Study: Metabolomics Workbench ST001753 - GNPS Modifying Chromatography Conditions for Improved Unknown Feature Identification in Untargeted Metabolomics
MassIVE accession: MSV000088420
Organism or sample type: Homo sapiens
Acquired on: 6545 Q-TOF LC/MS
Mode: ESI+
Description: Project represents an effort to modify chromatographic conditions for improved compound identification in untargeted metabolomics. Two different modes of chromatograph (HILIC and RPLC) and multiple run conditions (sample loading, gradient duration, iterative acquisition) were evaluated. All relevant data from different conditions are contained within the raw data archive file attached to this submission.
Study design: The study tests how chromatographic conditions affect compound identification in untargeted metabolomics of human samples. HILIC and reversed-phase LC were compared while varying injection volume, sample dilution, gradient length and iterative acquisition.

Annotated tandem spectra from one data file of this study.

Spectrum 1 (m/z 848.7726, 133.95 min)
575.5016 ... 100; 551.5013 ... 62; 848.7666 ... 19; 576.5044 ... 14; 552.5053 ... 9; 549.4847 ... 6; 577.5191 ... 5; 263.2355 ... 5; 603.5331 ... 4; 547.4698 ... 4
Level 3: TG 50:2 | C53H98O6 | [M+NH4]+.

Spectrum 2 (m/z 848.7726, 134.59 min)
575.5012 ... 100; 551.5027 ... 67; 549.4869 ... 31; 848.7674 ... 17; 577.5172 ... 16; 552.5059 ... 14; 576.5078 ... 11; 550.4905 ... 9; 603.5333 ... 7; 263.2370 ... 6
Lipid: TG 50:2 (C53H98O6, [M+NH4]+).

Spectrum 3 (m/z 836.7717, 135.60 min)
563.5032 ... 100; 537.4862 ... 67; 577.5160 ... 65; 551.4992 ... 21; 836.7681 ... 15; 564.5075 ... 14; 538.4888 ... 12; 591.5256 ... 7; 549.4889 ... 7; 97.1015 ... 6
Lipid: TG 49:1 (C52H98O6, [M+NH4]+).

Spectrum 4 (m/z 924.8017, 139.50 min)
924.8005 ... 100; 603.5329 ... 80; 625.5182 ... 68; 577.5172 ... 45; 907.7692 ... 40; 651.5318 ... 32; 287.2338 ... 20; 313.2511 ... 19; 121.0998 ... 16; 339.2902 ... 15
triacylglycerol; TG 56:6; C59H102O6; [M+NH4]+.

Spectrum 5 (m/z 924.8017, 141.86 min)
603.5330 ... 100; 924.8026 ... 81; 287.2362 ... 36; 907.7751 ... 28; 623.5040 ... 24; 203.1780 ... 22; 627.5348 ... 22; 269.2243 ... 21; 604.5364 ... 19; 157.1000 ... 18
[M+NH4]+ of TG 56:6, C59H102O6 (rule-based lipid annotation).

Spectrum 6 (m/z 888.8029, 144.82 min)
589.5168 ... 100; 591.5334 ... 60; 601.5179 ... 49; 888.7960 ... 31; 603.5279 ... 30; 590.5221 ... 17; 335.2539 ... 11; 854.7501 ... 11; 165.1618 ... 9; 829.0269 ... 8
triacylglycerol; TG 53:3; C56H102O6; [M+NH4]+.

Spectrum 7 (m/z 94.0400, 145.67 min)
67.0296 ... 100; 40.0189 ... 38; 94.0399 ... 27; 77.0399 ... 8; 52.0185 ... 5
C4H4N3+; most likely C4H3N3 as [M+H]+. No structure assigned.
Ranked candidates for C4H3N3 [M+H]+: 8% 1H-imidazole-5-carbonitrile, N#Cc1cnc[nH]1; 7% 2-(aminomethylidene)propanedinitrile, N#CC(C#N)=CN; 85% not listed

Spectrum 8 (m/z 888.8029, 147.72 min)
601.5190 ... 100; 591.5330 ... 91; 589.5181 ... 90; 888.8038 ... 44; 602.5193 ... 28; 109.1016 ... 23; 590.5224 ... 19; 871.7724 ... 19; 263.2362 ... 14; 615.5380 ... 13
triacylglycerol; TG 53:3; C56H102O6; [M+NH4]+.

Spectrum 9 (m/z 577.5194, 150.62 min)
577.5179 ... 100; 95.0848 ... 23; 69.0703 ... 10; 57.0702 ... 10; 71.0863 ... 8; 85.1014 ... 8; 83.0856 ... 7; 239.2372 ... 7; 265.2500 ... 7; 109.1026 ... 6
Composition C37H69O4+; not identified further.

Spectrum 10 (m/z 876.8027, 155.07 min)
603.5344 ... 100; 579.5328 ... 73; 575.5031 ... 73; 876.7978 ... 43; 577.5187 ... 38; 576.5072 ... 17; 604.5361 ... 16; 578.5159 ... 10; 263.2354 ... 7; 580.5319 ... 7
Level 3: TG 52:2 | C55H102O6 | [M+NH4]+. Sum composition; the individual chains are not resolved.
